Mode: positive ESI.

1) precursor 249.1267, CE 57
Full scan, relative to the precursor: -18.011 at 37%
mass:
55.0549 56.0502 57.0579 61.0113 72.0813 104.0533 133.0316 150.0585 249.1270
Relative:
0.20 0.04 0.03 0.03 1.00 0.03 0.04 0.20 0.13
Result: C10H20N2O3S, [M+H]+, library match (level 2). SMILES CSCCC(NC(=O)C(N)C(C)C)C(=O)O. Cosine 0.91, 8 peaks. RT = 2.4 min.
Assigned peaks: 55.0549 = C4H7+ | 56.0502 = C3H6N+ | 72.0813 = C4H10N+ valine immonium | 104.0533 = C4H10NS+ | 133.0316 = C5H9O2S+ (piece *C(CCSC)C(=O)O) | 150.0585 = C5H12NO2S+ (piece *NC(CCSC)C(=O)O) | 249.1270 = precursor

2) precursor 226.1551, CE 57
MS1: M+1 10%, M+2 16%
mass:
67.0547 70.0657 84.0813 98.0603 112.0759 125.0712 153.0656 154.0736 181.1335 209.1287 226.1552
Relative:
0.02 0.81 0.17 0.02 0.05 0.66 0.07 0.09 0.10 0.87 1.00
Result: Ion C11H20N3O2+, likely [M+H]+ of C11H19N3O2; structure open. Estimated probability 0.83. RT = 2.4 min.
Structure candidates for C11H19N3O2 [M+H]+, most likely first: NCCCCC1NC(=O)C2CCCN2C1=O (0.30) | other (0.70)
Assigned peaks: 70.0657 = C4H8N+ | 84.0813 = C5H10N+ | 112.0759 = C6H10NO+ | 125.0712 = C6H9N2O+ | 153.0656 = C7H9N2O2+ | 154.0736 = C7H10N2O2+• | 181.1335 = C10H17N2O+ | 209.1287 = C11H17N2O2+ | 226.1552 = precursor

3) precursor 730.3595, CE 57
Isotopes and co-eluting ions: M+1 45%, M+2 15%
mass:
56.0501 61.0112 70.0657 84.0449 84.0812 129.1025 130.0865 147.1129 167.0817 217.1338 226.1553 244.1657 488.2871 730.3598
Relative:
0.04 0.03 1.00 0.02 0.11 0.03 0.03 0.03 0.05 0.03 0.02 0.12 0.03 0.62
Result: Ion C35H52N7O8S+, likely [M+H]+ of C35H51N7O8S; structure open. Likely class: Polypeptides. Estimated probability 0.97. RT = 2.4 min.
Structure candidates for C35H51N7O8S [M+H]+, most likely first: CSCCC(NC(=O)C1CCC(=O)N1)C(=O)N1CCCC1C(=O)NC(Cc1ccccc1)C(=O)N1CCCC1C(=O)NC(CCCCN)C(=O)O (in silico) (0.23) | other (0.77)
Assigned peaks: 70.0657 = C4H8N+ | 84.0812 = C5H10N+ | 167.0817 = C8H11N2O2+ | 244.1657 = C11H22N3O3+ | 730.3598 = precursor

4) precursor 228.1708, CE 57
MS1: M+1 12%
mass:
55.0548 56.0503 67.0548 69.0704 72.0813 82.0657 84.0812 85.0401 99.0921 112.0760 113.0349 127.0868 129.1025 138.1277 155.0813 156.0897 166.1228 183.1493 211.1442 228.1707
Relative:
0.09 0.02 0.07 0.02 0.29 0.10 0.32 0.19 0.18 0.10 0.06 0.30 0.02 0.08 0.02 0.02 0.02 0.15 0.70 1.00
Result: Ion formula C11H22N3O2+; adduct and structure open. Estimated probability 0.97. RT = 2.3 min.
Structure candidates for C11H21N3O2 [M+H]+, most likely first: 3-(4-aminobutyl)-6-propan-2-ylpiperazine-2,5-dione, CC(C)C1NC(=O)C(CCCCN)NC1=O (in silico) (0.10) | other (0.90)
Assigned peaks: 55.0548 = C4H7+ | 67.0548 = C5H7+ | 72.0813 = C4H10N+ | 82.0657 = C5H8N+ | 84.0812 = C5H10N+ | 85.0401 = C3H5N2O+ | 99.0921 = C5H11N2+ | 112.0760 = C6H10NO+ | 113.0349 = C4H5N2O2+ | 127.0868 = C6H11N2O+ | 138.1277 = C9H16N+ | 183.1493 = C10H19N2O+ | 211.1442 = C11H19N2O2+ | 228.1707 = precursor

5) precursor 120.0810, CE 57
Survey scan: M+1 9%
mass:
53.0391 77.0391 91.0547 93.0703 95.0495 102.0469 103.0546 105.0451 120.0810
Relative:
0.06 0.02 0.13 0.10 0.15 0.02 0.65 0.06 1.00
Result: Ion formula C8H10N+; adduct and structure open. Possibly formed in the source. Estimated probability 1.00. RT = 2.3 min.
Assigned peaks: 53.0391 = C4H5+ | 91.0547 = C7H7+ | 93.0703 = C7H9+ | 103.0546 = C8H7+ | 120.0810 = precursor

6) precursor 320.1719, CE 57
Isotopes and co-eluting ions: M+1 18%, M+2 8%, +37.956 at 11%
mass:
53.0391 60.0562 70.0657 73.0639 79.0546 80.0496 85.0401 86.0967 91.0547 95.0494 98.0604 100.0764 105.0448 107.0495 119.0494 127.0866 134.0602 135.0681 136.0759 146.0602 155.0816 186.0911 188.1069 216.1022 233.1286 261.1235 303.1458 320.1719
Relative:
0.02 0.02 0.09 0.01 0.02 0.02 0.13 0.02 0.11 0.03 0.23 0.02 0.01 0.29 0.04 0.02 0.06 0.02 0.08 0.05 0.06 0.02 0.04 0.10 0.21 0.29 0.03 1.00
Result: Ion C15H22N5O3+, likely [M+H]+ of C15H21N5O3; structure open. Estimated probability 0.98. RT = 2.3 min.
Structure candidates for C15H21N5O3 [M+H]+, most likely first: N=C(N)NCCCC1NC(=O)C(Cc2ccc(O)cc2)NC1=O (0.50) | other (0.50)
Assigned peaks: 53.0391 = C4H5+ | 70.0657 = C4H8N+ | 79.0546 = C6H7+ | 80.0496 = C5H6N+ | 85.0401 = C3H5N2O+ | 86.0967 = C5H12N+ | 91.0547 = C7H7+ | 95.0494 = C6H7O+ | 98.0604 = C5H8NO+ | 100.0764 = C5H10NO+ | 105.0448 = C6H5N2+ | 107.0495 = C7H7O+ | 119.0494 = C8H7O+ | 127.0866 = C6H11N2O+ | 134.0602 = C8H8NO+ | 136.0759 = C8H10NO+ | 146.0602 = C9H8NO+ | 155.0816 = C7H11N2O2+ | 186.0911 = C12H12NO+ | 188.1069 = C12H14NO+ | 216.1022 = C13H14NO2+ | 233.1286 = C13H17N2O2+ | 261.1235 = C14H17N2O3+ | 303.1458 = C15H19N4O3+ | 320.1719 = precursor

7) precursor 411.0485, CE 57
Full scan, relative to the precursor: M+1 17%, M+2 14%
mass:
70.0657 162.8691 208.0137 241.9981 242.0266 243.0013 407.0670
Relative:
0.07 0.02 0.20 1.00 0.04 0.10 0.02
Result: No annotation. RT = 2.3 min

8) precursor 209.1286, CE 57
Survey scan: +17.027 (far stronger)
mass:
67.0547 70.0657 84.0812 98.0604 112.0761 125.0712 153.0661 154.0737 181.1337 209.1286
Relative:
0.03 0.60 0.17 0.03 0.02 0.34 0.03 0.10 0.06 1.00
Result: Ion formula C11H17N2O2+; adduct and structure open. Estimated probability 0.99. RT = 2.3 min.
Assigned peaks: 67.0547 = C5H7+ | 70.0657 = C4H8N+ | 84.0812 = C5H10N+ | 98.0604 = C5H8NO+ | 125.0712 = C6H9N2O+ | 153.0661 = C7H9N2O2+ | 154.0737 = C7H10N2O2+• | 181.1337 = C10H17N2O+ | 209.1286 = precursor

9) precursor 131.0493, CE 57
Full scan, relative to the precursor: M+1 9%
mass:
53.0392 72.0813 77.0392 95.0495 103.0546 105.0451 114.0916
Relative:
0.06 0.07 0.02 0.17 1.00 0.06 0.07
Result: Ion formula C9H7O+; adduct and structure open. Estimated probability 1.00. RT = 2.3 min.
Assigned peaks: 103.0546 = C8H7+

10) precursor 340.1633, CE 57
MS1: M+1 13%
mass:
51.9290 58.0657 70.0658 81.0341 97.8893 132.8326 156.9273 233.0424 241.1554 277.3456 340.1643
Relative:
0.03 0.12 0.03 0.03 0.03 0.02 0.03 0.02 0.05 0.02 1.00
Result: Ion C14H27KN3O4+, likely [M+K]+ of C14H27N3O4; structure open. Another ion of the same compound would help confirm this. Estimated probability 0.92. RT = 2.4 min.
Assigned peaks: 58.0657 = C3H8N+ | 70.0658 = C4H8N+ | 81.0341 = C5H5O+ | 241.1554 = C12H21N2O3+ | 340.1643 = precursor

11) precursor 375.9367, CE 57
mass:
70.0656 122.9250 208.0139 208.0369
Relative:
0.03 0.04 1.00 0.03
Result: Unassigned. RT = 2.3 min

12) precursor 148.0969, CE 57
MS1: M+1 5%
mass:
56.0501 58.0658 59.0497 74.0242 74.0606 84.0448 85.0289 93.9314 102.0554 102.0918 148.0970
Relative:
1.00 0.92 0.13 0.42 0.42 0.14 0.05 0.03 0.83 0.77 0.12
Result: Ion formula C6H14NO3+; adduct and structure open. Estimated probability 1.00. RT = 2.4 min.
Assigned peaks: 56.0501 = C3H6N+ | 58.0658 = C3H8N+ | 59.0497 = C3H7O+ | 74.0242 = C2H4NO2+ | 74.0606 = C3H8NO+ | 84.0448 = C4H6NO+ | 85.0289 = C4H5O2+ | 102.0554 = C4H8NO2+ | 102.0918 = C5H12NO+ | 148.0970 = precursor

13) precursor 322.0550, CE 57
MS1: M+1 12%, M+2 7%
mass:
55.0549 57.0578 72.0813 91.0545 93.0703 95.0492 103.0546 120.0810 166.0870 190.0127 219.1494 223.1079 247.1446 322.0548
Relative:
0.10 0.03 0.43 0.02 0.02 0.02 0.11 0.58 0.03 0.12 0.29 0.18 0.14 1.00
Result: Ion C10H13KN5O5+, likely [M+K]+ of C10H13N5O5; structure open. Another ion of the same compound would help confirm this. Estimated probability 0.93. RT = 2.4 min.
Assigned peaks: 55.0549 = C4H7+ | 72.0813 = C4H10N+ | 93.0703 = C7H9+ | 120.0810 = C8H10N+ | 190.0127 = C5H5KN5O+ | 322.0548 = precursor

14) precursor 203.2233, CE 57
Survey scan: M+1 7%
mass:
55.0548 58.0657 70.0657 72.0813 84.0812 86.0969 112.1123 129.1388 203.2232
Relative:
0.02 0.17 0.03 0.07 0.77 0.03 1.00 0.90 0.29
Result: Neutral formula C10H26N4 ([M+H]+); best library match Spermine, SMILES NCCCNCCCCNCCCN. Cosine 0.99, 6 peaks. RT = 2.4 min.
Assigned peaks: 58.0657 = C3H8N+ | 70.0657 = C4H8N+ | 72.0813 = C4H10N+ | 84.0812 = C5H10N+ | 129.1388 = C7H17N2+ (piece *CCCCNCCCN) | 203.2232 = precursor

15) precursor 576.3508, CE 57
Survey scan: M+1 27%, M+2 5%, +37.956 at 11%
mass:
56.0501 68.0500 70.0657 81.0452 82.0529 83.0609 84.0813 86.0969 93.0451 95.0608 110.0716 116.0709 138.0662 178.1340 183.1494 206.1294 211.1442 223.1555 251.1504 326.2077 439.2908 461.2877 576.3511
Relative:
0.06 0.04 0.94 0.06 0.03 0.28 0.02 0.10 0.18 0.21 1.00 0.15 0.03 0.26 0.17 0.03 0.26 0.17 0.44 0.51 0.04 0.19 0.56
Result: Ion C28H46N7O6+, likely [M+H]+ of C28H45N7O6; structure open. Estimated probability 0.97. RT = 2.4 min.
Structure candidates for C28H45N7O6 [M+H]+, most likely first: CC(C)CC(NC(=O)C1CCCN1C(=O)C(CC(C)C)NC(=O)C(N)Cc1cnc[nH]1)C(=O)N1CCCC1C(=O)O (0.30) | CC(C)CC(N)C(=O)NC(Cc1cnc[nH]1)C(=O)N1CCCC1C(=O)NC(CC(C)C)C(=O)N1CCCC1C(=O)O (in silico) (0.04) | other (0.66)
Assigned peaks: 56.0501 = C3H6N+ | 68.0500 = C4H6N+ | 70.0657 = C4H8N+ | 81.0452 = C4H5N2+ | 83.0609 = C4H7N2+ | 86.0969 = C5H12N+ | 93.0451 = C5H5N2+ | 95.0608 = C5H7N2+ | 110.0716 = C5H8N3+ | 116.0709 = C5H10NO2+ | 178.1340 = C10H16N3+ | 183.1494 = C10H19N2O+ | 211.1442 = C11H19N2O2+ | 326.2077 = C16H28N3O4+ | 461.2877 = C23H37N6O4+ | 576.3511 = precursor

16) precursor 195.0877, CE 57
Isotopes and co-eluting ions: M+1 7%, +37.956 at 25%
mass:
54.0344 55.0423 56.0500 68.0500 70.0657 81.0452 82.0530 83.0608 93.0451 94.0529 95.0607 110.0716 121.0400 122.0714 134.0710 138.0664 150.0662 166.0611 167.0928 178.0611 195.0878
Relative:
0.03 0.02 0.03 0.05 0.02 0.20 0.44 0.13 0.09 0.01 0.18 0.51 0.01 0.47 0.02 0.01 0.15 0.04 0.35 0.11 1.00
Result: Ion formula C8H11N4O2+; adduct and structure open. Estimated probability 1.00. RT = 2.4 min.
Assigned peaks: 54.0344 = C3H4N+ | 56.0500 = C3H6N+ | 68.0500 = C4H6N+ | 81.0452 = C4H5N2+ | 83.0608 = C4H7N2+ | 93.0451 = C5H5N2+ | 95.0607 = C5H7N2+ | 110.0716 = C5H8N3+ | 122.0714 = C6H8N3+ | 150.0662 = C7H8N3O+ | 166.0611 = C7H8N3O2+ | 167.0928 = C7H11N4O+ | 178.0611 = C8H8N3O2+ | 195.0878 = precursor

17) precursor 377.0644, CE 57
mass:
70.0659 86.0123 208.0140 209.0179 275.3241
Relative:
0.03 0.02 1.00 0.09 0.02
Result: Unknown. RT = 2.3 min

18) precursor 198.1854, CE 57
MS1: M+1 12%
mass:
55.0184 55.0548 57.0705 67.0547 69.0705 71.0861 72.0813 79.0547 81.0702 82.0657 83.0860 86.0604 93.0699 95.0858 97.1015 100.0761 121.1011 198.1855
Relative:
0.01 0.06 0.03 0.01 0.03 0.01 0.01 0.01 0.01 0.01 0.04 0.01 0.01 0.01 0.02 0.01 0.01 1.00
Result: Neutral formula C12H23NO ([M+H]+); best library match Azacyclotridecan-2-one, SMILES C1CCCCCCCCC(=O)NCC1. Alternative with the same formula: N-Octyl-2-pyrrolidone (CCCCCCCCN1CCCC1=O). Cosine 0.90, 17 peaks. RT = 2.4 min.
Assigned peaks: 55.0184 = C3H3O+ | 55.0548 = C4H7+ | 57.0705 = C4H9+ | 67.0547 = C5H7+ | 69.0705 = C5H9+ | 71.0861 = C5H11+ | 72.0813 = C4H10N+ | 79.0547 = C6H7+ | 81.0702 = C6H9+ | 82.0657 = C5H8N+ | 83.0860 = C6H11+ | 86.0604 = C4H8NO+ | 93.0699 = C7H9+ | 95.0858 = C7H11+ | 97.1015 = C7H13+ | 100.0761 = C5H10NO+ | 121.1011 = C9H13+ | 198.1855 = precursor

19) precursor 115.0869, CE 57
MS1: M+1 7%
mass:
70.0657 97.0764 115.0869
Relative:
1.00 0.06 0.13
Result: Ion formula C5H11N2O+; adduct and structure open. Estimated probability 1.00. RT = 2.4 min.
Structure candidates, most likely first: 3-aminopiperidin-2-one, NC1CCCNC1=O as [M+H]+ (0.34) | Ornithine, NCCCC(N)C(=O)O as [M+H-H2O]+ (0.28) | prolinamide, NC(=O)C1CCCN1 as [M+H]+ (0.07) | other (0.31)
Assigned peaks: 70.0657 = C4H8N+ | 97.0764 = C5H9N2+ | 115.0869 = precursor

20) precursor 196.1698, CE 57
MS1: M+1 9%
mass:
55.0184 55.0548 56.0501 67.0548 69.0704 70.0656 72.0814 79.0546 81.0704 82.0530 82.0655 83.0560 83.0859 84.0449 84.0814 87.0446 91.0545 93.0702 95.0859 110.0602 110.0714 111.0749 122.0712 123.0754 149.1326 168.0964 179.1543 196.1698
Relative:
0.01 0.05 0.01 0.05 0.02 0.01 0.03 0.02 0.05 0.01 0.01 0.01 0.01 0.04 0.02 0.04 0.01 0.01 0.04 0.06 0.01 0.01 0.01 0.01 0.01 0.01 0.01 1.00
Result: Ion formula C12H22NO+; adduct and structure open. Estimated probability 0.99. RT = 2.4 min.
Assigned peaks: 55.0184 = C3H3O+ | 55.0548 = C4H7+ | 56.0501 = C3H6N+ | 67.0548 = C5H7+ | 69.0704 = C5H9+ | 70.0656 = C4H8N+ | 72.0814 = C4H10N+ | 79.0546 = C6H7+ | 81.0704 = C6H9+ | 82.0655 = C5H8N+ | 83.0859 = C6H11+ | 84.0449 = C4H6NO+ | 84.0814 = C5H10N+ | 91.0545 = C7H7+ | 93.0702 = C7H9+ | 95.0859 = C7H11+ | 110.0602 = C6H8NO+ | 149.1326 = C11H17+ | 196.1698 = precursor

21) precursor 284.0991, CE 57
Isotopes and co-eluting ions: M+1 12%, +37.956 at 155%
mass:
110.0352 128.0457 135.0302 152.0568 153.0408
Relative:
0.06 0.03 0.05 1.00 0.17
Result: Ion C10H14N5O5+, likely [M+H]+ of C10H13N5O5; structure open. Estimated probability 1.00. RT = 2.4 min.
Structure candidates for C10H13N5O5 [M+H]+, most likely first: Guanosine, Nc1nc2c(ncn2C2OC(CO)C(O)C2O)c(=O)[nH]1 (0.43) | other (0.57)
Assigned peaks: 110.0352 = C4H4N3O+ | 135.0302 = C5H3N4O+ | 152.0568 = C5H6N5O+ | 153.0408 = C5H5N4O2+

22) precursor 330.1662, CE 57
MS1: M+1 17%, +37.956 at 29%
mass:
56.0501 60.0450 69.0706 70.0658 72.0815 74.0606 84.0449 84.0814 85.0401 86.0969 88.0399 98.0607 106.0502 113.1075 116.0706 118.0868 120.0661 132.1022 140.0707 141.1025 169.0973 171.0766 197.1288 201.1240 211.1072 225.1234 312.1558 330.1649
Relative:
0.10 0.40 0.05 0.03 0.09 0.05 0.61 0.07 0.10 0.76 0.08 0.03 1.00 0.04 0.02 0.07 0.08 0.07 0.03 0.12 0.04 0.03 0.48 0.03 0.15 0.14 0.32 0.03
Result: Ion formula C14H24N3O6+; adduct and structure open. Estimated probability 0.99. RT = 2.3 min.
Assigned peaks: 56.0501 = C3H6N+ | 60.0450 = C2H6NO+ | 69.0706 = C5H9+ | 72.0815 = C4H10N+ | 74.0606 = C3H8NO+ | 84.0449 = C4H6NO+ | 84.0814 = C5H10N+ | 85.0401 = C3H5N2O+ | 86.0969 = C5H12N+ | 88.0399 = C3H6NO2+ | 106.0502 = C3H8NO3+ | 118.0868 = C5H12NO2+ | 120.0661 = C4H10NO3+ | 132.1022 = C6H14NO2+ | 141.1025 = C7H13N2O+ | 197.1288 = C10H17N2O2+ | 225.1234 = C11H17N2O3+ | 312.1558 = C14H22N3O5+ | 330.1649 = precursor

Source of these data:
Instrument: Thermo Q Exactive HF hybrid Orbitrap
Run details: run type: medium control; material: bacterial growth medium; dose: 20 µM; treatment: Loxapinesuccinate; medium: Brain Heart Infusion
Project: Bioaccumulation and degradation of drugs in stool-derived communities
